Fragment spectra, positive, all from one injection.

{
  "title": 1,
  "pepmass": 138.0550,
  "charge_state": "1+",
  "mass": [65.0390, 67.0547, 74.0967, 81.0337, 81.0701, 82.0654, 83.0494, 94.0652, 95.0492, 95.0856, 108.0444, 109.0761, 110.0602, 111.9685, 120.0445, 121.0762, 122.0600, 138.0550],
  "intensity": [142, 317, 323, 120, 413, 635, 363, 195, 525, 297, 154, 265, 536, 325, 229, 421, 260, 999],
  "assignment": ["C5H5+", "C5H7+", "", "C5H5O+", "", "C5H8N+", "C5H7O+", "C6H8N+", "C6H7O+", "", "C6H6NO+", "", "C6H8NO+", "", "C7H6NO+", "", "", "precursor"]
}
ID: Ion formula C7H8NO2+; adduct and structure open. RT 151 s.

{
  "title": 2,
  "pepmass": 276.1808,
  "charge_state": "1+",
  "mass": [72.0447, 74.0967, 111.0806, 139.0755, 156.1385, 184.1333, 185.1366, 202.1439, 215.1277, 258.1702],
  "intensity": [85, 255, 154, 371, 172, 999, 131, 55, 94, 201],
  "assignment": ["C3H6NO+", "C4H12N+", "C7H11O+", "C8H11O2+", "C9H18NO+", "C10H18NO2+", "", "C10H20NO3+", "C11H19O4+", "C13H24NO4+"]
}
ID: Ion C13H26NO5+, likely [M+H]+ of C13H25NO5; structure open. RT 152 s.
Possible structures for C13H25NO5 [M+H]+ (probability): CN(C)C(=O)CCCCCCC(=O)OCC(O)CO (in silico), p=0.19; not listed, p=0.81

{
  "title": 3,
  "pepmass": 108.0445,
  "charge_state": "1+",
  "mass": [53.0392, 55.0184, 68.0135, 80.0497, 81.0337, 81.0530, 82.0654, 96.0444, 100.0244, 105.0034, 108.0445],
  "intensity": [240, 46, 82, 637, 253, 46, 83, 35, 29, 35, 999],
  "assignment": ["C4H5+", "C3H3O+", "C3H2NO+", "C5H6N+", "C5H5O+", "", "", "", "", "", "precursor"]
}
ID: Ion formula C6H6NO+; adduct and structure open. RT 154 s.
Possible structures (probability): 3-amino-4-hydroxycyclohexa-2,5-dien-1-one, NC1=CC(=O)C=CC1O as [M+H-H2O]+, p=0.09; Pyridine-3-carbaldehyde, O=Cc1cccnc1 as [M+H]+, p=0.05; not listed, p=0.86

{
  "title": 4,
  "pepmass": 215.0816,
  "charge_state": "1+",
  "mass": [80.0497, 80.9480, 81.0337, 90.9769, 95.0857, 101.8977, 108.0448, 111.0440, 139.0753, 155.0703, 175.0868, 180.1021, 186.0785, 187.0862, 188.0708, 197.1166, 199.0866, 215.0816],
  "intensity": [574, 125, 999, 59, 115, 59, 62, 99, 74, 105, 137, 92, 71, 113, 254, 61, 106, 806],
  "assignment": ["C5H6N+", "", "C5H5O+", "", "", "", "C6H6NO+", "C6H7O2+", "", "", "", "", "", "C11H11N2O+", "C11H10NO2+", "", "", "precursor"]
}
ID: Ion formula C12H11N2O2+; adduct and structure open. RT 154 s.

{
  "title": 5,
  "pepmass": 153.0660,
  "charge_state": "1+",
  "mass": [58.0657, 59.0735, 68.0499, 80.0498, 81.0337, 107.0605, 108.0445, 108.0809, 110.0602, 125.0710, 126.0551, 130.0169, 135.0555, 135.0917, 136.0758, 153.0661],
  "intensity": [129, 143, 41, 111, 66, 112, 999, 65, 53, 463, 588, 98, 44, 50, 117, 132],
  "assignment": ["", "", "C4H6N+", "C5H6N+", "C5H5O+", "C6H7N2+", "C6H6NO+", "", "C6H8NO+", "C6H9N2O+", "C6H8NO2+", "", "C7H7N2O+", "", "", "precursor"]
}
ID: Ion C7H9N2O2+, likely [M+H]+ of C7H8N2O2; structure open. RT 154 s.

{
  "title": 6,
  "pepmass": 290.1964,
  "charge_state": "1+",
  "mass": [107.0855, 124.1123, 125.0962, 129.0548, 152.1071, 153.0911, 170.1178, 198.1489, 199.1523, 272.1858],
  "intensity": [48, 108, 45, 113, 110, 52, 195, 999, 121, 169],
  "assignment": ["C8H11+", "C8H14N+", "C8H13O+", "C6H9O3+", "C9H14NO+", "C9H13O2+", "C9H16NO2+", "C11H20NO2+", "", "C14H26NO4+"]
}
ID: Ion C14H28NO5+, likely [M+H]+ of C14H27NO5; structure open. RT 155 s.
Possible structures for C14H27NO5 [M+H]+ (probability): CN(C)C(=O)CCCCCCCC(=O)OCC(O)CO (in silico), p=0.12; not listed, p=0.88

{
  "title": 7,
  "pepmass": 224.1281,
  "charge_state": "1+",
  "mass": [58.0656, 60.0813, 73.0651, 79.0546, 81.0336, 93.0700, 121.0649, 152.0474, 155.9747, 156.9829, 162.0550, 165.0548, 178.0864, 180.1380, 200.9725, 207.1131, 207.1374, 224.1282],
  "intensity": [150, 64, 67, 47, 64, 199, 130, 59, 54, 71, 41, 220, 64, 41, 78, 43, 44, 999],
  "assignment": ["C3H8N+", "C3H10N+", "C4H9O+", "C6H7+", "C5H5O+", "C7H9+", "C8H9O+", "C8H8O3+•", "", "", "C9H8NO2+", "C9H9O3+", "C10H12NO2+", "C11H18NO+", "", "", "", "precursor"]
}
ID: Ion formula C12H18NO3+; adduct and structure open. RT 156 s.

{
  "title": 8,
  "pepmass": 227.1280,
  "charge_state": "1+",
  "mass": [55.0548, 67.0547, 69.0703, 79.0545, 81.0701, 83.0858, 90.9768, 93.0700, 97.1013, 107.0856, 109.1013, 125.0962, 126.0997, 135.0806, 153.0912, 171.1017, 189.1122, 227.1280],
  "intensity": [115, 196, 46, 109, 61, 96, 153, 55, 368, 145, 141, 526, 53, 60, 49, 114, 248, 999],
  "assignment": ["C4H7+", "C5H7+", "C5H9+", "C6H7+", "C6H9+", "C6H11+", "", "C7H9+", "C7H13+", "C8H11+", "C8H13+", "C8H13O+", "", "C9H11O+", "C9H13O2+", "C9H15O3+", "C9H17O4+", "precursor"]
}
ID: Ion formula C12H19O4+; adduct and structure open. RT 157 s.

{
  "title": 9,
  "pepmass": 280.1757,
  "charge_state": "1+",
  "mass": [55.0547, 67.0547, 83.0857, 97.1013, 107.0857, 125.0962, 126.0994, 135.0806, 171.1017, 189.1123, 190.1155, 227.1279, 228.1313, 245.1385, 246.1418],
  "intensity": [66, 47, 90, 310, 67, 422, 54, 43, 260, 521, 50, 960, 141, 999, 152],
  "assignment": ["C4H7+", "C5H7+", "C6H11+", "C7H13+", "C8H11+", "C8H13O+", "", "C9H11O+", "C9H15O3+", "C9H17O4+", "", "C12H19O4+", "", "C12H21O5+", ""]
}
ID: Ion C12H26NO6+, likely [M+NH4]+ of C12H22O6; structure open. RT 158 s.

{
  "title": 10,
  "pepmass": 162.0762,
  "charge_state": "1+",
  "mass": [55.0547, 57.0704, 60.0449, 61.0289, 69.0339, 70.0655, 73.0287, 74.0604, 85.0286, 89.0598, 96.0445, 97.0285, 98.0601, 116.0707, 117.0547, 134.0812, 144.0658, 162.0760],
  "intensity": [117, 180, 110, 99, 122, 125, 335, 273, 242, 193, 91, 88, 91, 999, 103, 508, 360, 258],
  "assignment": ["C4H7+", "C4H9+", "C2H6NO+", "C2H5O2+", "C4H5O+", "C4H8N+", "C3H5O2+", "C3H8NO+", "C4H5O2+", "C4H9O2+", "C5H6NO+", "C5H5O2+", "C5H8NO+", "C5H10NO2+", "C5H9O3+", "C5H12NO3+", "C6H10NO3+", "precursor"]
}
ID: Ion formula C6H12NO4+; adduct and structure open. RT 159 s.

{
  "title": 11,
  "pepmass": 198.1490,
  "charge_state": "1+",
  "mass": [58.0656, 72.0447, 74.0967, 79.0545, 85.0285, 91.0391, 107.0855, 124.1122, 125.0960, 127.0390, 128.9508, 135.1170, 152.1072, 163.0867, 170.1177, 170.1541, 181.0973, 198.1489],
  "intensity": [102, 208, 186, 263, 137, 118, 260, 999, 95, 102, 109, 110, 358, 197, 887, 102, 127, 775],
  "assignment": ["C3H8N+", "C3H6NO+", "C4H12N+", "C6H7+", "C4H5O2+", "", "C8H11+", "C8H14N+", "C8H13O+", "", "", "C10H15+", "C9H14NO+", "", "C9H16NO2+", "C10H20NO+", "", "precursor"]
}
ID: Ion formula C11H20NO2+; adduct and structure open. RT 160 s.

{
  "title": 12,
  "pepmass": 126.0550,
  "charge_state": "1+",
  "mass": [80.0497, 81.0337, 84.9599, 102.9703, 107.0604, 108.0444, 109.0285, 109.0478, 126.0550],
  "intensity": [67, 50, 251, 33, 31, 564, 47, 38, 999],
  "assignment": ["C5H6N+", "C5H5O+", "", "", "", "C6H6NO+", "C6H5O2+", "", "precursor"]
}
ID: Ion C6H8NO2+, likely [M+H]+ of C6H7NO2; structure open. RT 161 s.
Possible structures for C6H7NO2 [M+H]+ (probability): 4-aminobenzene-1,3-diol, Nc1ccc(O)cc1O, p=0.11; 4-Aminocatechol, Nc1ccc(O)c(O)c1, p=0.11; 3-aminobenzene-1,2-diol, Nc1cccc(O)c1O, p=0.07; 2-aminobenzene-1,3-diol, Nc1c(O)cccc1O, p=0.05; aminohydroquinone, Nc1cc(O)ccc1O, p=0.04; not listed, p=0.62

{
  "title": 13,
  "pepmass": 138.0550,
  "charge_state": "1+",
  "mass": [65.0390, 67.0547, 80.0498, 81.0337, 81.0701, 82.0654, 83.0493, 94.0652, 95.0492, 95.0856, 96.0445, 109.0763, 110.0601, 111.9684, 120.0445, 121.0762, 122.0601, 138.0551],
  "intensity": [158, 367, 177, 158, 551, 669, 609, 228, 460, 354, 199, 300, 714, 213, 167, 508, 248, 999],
  "assignment": ["C5H5+", "C5H7+", "C5H6N+", "C5H5O+", "", "C5H8N+", "C5H7O+", "C6H8N+", "C6H7O+", "", "C5H6NO+", "", "C6H8NO+", "", "C7H6NO+", "", "", "precursor"]
}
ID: Ion formula C7H8NO2+; adduct and structure open. RT 162 s.

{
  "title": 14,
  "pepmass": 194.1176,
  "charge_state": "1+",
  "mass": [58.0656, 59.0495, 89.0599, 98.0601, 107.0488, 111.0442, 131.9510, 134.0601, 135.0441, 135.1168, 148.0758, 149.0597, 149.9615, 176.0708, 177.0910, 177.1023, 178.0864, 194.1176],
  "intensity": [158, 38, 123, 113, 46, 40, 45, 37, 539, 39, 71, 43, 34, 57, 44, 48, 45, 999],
  "assignment": ["C3H8N+", "C3H7O+", "", "C5H8NO+", "C7H7O+", "C6H7O2+", "", "C8H8NO+", "C8H7O2+", "C10H15+", "C9H10NO+", "C9H9O2+", "", "", "C11H13O2+", "", "C10H12NO2+", "precursor"]
}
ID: Ion formula C11H16NO2+; adduct and structure open. RT 163 s.
Possible structures (probability): (3-carboxyphenyl)methyl-trimethylazanium, C[N+](C)(C)Cc1cccc(C(=O)O)c1 as [M]+, p=0.22; (4-carboxyphenyl)methyl-trimethylazanium, C[N+](C)(C)Cc1ccc(C(=O)O)cc1 as [M]+, p=0.15; 1,3-Benzodioxolylbutanamine, CCC(N)Cc1ccc2c(c1)OCO2 as [M+H]+, p=0.08; C[N+](C)(C)Cc1ccc2c(c1)OCO2 as [M]+ (in silico), p=0.03; not listed, p=0.52

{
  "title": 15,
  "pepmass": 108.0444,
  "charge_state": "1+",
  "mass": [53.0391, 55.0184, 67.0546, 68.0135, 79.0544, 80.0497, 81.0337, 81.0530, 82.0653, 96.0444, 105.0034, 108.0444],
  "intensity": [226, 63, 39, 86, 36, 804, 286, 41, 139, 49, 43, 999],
  "assignment": ["C4H5+", "C3H3O+", "", "C3H2NO+", "", "C5H6N+", "C5H5O+", "", "", "", "", "precursor"]
}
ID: Ion formula C6H6NO+; adduct and structure open. RT 165 s.
Possible structures (probability): 3-amino-4-hydroxycyclohexa-2,5-dien-1-one, NC1=CC(=O)C=CC1O as [M+H-H2O]+, p=0.18; Pyridine-3-carbaldehyde, O=Cc1cccnc1 as [M+H]+, p=0.05; not listed, p=0.77

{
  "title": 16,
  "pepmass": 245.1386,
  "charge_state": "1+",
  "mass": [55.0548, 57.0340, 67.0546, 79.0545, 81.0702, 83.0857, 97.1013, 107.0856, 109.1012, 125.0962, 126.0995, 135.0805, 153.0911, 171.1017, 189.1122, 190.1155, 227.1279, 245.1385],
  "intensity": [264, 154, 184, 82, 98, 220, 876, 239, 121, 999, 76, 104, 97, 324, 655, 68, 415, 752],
  "assignment": ["C4H7+", "C3H5O+", "C5H7+", "C6H7+", "C6H9+", "C6H11+", "C7H13+", "C8H11+", "C8H13+", "C8H13O+", "", "C9H11O+", "C9H13O2+", "C9H15O3+", "C9H17O4+", "", "C12H19O4+", "precursor"]
}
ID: Ion formula C12H21O5+; adduct and structure open. RT 168 s.

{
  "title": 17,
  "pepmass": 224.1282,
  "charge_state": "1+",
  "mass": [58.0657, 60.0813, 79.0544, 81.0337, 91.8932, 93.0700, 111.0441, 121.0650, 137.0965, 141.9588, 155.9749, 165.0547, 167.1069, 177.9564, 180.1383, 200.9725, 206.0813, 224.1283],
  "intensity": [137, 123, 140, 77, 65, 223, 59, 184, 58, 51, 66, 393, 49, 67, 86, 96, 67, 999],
  "assignment": ["C3H8N+", "C3H10N+", "C6H7+", "C5H5O+", "", "C7H9+", "C6H7O2+", "C8H9O+", "C9H13O+", "", "", "C9H9O3+", "C10H15O2+", "", "C11H18NO+", "", "", "precursor"]
}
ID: Ion formula C12H18NO3+; adduct and structure open. RT 169 s.

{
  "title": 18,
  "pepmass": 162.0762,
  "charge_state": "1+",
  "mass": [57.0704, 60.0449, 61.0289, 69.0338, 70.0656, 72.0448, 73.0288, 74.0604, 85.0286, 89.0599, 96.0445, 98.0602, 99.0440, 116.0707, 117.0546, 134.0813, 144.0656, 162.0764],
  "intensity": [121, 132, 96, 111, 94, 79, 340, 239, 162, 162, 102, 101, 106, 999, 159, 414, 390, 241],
  "assignment": ["C4H9+", "C2H6NO+", "C2H5O2+", "C4H5O+", "C4H8N+", "C3H6NO+", "C3H5O2+", "C3H8NO+", "C4H5O2+", "C4H9O2+", "C5H6NO+", "C5H8NO+", "C5H7O2+", "C5H10NO2+", "C5H9O3+", "C5H12NO3+", "C6H10NO3+", "precursor"]
}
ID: Ion formula C6H12NO4+; adduct and structure open. RT 170 s.

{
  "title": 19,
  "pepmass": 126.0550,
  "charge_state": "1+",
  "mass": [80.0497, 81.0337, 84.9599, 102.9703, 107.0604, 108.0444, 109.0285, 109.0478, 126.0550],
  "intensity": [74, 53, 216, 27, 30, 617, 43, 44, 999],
  "assignment": ["C5H6N+", "C5H5O+", "", "", "", "C6H6NO+", "C6H5O2+", "", "precursor"]
}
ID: Ion C6H8NO2+, likely [M+H]+ of C6H7NO2; structure open. RT 171 s.
Possible structures for C6H7NO2 [M+H]+ (probability): 4-aminobenzene-1,3-diol, Nc1ccc(O)cc1O, p=0.11; 4-Aminocatechol, Nc1ccc(O)c(O)c1, p=0.11; 3-aminobenzene-1,2-diol, Nc1cccc(O)c1O, p=0.07; 2-aminobenzene-1,3-diol, Nc1c(O)cccc1O, p=0.05; aminohydroquinone, Nc1cc(O)ccc1O, p=0.04; not listed, p=0.62

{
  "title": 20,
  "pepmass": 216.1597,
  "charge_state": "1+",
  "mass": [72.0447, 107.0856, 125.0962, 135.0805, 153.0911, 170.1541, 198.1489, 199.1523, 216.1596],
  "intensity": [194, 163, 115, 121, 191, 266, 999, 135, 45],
  "assignment": ["C3H6NO+", "C8H11+", "C8H13O+", "C9H11O+", "C9H13O2+", "C10H20NO+", "C11H20NO2+", "", "precursor"]
}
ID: Ion formula C11H22NO3+; adduct and structure open. RT 171 s.

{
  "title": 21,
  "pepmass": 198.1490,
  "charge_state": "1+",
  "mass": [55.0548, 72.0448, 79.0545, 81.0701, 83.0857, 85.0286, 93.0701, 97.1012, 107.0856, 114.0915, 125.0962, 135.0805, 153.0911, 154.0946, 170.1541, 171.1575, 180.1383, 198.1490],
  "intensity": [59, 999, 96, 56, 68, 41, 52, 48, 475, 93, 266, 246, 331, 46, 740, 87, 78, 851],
  "assignment": ["C4H7+", "C3H6NO+", "C6H7+", "C6H9+", "C6H11+", "C4H5O2+", "C7H9+", "C7H13+", "C8H11+", "C6H12NO+", "C8H13O+", "C9H11O+", "C9H13O2+", "", "C10H20NO+", "", "C11H18NO+", "precursor"]
}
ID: Ion formula C11H20NO2+; adduct and structure open. RT 171 s.

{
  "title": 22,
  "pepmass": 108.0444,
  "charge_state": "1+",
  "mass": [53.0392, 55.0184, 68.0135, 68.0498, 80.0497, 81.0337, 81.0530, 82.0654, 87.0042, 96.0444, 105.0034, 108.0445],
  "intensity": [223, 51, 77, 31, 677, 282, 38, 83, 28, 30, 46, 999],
  "assignment": ["C4H5+", "C3H3O+", "C3H2NO+", "", "C5H6N+", "C5H5O+", "", "", "", "", "", "precursor"]
}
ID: Ion formula C6H6NO+; adduct and structure open. RT 176 s.
Possible structures (probability): 3-amino-4-hydroxycyclohexa-2,5-dien-1-one, NC1=CC(=O)C=CC1O as [M+H-H2O]+, p=0.18; Pyridine-3-carbaldehyde, O=Cc1cccnc1 as [M+H]+, p=0.05; not listed, p=0.77

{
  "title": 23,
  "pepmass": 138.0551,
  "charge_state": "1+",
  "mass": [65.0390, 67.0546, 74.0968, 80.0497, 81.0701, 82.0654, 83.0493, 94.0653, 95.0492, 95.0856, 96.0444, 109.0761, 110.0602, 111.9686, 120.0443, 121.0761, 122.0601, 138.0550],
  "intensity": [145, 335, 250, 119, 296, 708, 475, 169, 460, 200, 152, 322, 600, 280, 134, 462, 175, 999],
  "assignment": ["C5H5+", "C5H7+", "", "C5H6N+", "", "C5H8N+", "C5H7O+", "C6H8N+", "C6H7O+", "", "C5H6NO+", "", "C6H8NO+", "", "C7H6NO+", "", "", "precursor"]
}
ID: Ion formula C7H8NO2+; adduct and structure open. RT 176 s.

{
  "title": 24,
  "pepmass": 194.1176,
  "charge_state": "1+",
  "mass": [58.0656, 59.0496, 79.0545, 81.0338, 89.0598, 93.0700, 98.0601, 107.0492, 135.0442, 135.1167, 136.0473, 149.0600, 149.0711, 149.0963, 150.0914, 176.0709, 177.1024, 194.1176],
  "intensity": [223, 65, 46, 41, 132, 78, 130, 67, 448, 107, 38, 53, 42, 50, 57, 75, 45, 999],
  "assignment": ["C3H8N+", "C3H7O+", "C6H7+", "C5H5O+", "", "C7H9+", "C5H8NO+", "C7H7O+", "C8H7O2+", "C10H15+", "", "C9H9O2+", "", "C10H13O+", "C9H12NO+", "", "", "precursor"]
}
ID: Ion formula C11H16NO2+; adduct and structure open. RT 177 s.
Possible structures (probability): (3-carboxyphenyl)methyl-trimethylazanium, C[N+](C)(C)Cc1cccc(C(=O)O)c1 as [M]+, p=0.22; (4-carboxyphenyl)methyl-trimethylazanium, C[N+](C)(C)Cc1ccc(C(=O)O)cc1 as [M]+, p=0.15; 1,3-Benzodioxolylbutanamine, CCC(N)Cc1ccc2c(c1)OCO2 as [M+H]+, p=0.08; C[N+](C)(C)Cc1ccc2c(c1)OCO2 as [M]+ (in silico), p=0.03; not listed, p=0.52

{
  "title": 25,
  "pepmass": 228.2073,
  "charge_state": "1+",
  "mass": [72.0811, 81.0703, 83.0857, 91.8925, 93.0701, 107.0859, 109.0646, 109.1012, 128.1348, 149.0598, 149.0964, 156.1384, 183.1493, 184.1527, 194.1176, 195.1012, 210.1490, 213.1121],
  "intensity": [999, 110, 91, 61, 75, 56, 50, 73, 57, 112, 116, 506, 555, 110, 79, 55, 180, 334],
  "assignment": ["C4H10N+", "C6H9+", "C6H11+", "", "C7H9+", "C8H11+", "C7H9O+", "C8H13+", "", "", "", "C9H18NO+", "C10H19N2O+", "", "", "", "", ""]
}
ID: Ion formula C12H26N3O+; adduct and structure open. RT 180 s.

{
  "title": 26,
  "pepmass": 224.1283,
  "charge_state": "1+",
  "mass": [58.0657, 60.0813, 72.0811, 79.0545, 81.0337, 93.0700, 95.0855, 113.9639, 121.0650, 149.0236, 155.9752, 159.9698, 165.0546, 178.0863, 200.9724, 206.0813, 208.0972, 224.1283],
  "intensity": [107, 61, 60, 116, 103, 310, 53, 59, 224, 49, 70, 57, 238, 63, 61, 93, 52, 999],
  "assignment": ["C3H8N+", "C3H10N+", "C4H10N+", "C6H7+", "C5H5O+", "C7H9+", "C7H11+", "", "C8H9O+", "", "", "", "C9H9O3+", "C10H12NO2+", "", "", "C11H14NO3+", "precursor"]
}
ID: Ion formula C12H18NO3+; adduct and structure open. RT 181 s.

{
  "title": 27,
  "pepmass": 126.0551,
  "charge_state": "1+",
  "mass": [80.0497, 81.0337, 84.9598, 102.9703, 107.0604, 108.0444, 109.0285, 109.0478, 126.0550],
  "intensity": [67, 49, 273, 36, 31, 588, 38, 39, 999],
  "assignment": ["C5H6N+", "C5H5O+", "", "", "", "C6H6NO+", "C6H5O2+", "", "precursor"]
}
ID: Ion C6H8NO2+, likely [M+H]+ of C6H7NO2; structure open. Likely class: Phenols. RT 181 s.
Possible structures for C6H7NO2 [M+H]+ (probability): 4-aminobenzene-1,3-diol, Nc1ccc(O)cc1O, p=0.11; 4-Aminocatechol, Nc1ccc(O)c(O)c1, p=0.11; 3-aminobenzene-1,2-diol, Nc1cccc(O)c1O, p=0.07; 2-aminobenzene-1,3-diol, Nc1c(O)cccc1O, p=0.05; aminohydroquinone, Nc1cc(O)ccc1O, p=0.04; not listed, p=0.62

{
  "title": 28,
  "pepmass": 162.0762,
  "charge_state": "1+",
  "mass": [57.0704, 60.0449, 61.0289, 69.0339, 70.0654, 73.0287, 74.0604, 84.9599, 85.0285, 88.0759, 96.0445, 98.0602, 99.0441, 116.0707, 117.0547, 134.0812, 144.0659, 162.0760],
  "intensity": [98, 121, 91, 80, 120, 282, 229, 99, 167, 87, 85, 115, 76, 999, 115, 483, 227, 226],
  "assignment": ["C4H9+", "C2H6NO+", "C2H5O2+", "C4H5O+", "C4H8N+", "C3H5O2+", "C3H8NO+", "", "C4H5O2+", "C4H10NO+", "C5H6NO+", "C5H8NO+", "C5H7O2+", "C5H10NO2+", "C5H9O3+", "C5H12NO3+", "C6H10NO3+", "precursor"]
}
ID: Ion formula C6H12NO4+; adduct and structure open. RT 184 s.

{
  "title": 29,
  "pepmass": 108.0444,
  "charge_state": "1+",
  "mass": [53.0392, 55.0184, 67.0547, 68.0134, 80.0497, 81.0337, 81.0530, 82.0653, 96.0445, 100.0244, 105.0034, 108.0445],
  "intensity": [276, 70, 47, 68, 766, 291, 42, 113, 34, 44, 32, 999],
  "assignment": ["C4H5+", "C3H3O+", "", "C3H2NO+", "C5H6N+", "C5H5O+", "", "", "", "", "", "precursor"]
}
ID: Ion formula C6H6NO+; adduct and structure open. RT 186 s.
Possible structures (probability): 3-amino-4-hydroxycyclohexa-2,5-dien-1-one, NC1=CC(=O)C=CC1O as [M+H-H2O]+, p=0.18; Pyridine-3-carbaldehyde, O=Cc1cccnc1 as [M+H]+, p=0.05; not listed, p=0.77

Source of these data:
Organism: Homo sapiens
Instrument: Q Exactive
Run details: material: human milk
Accession: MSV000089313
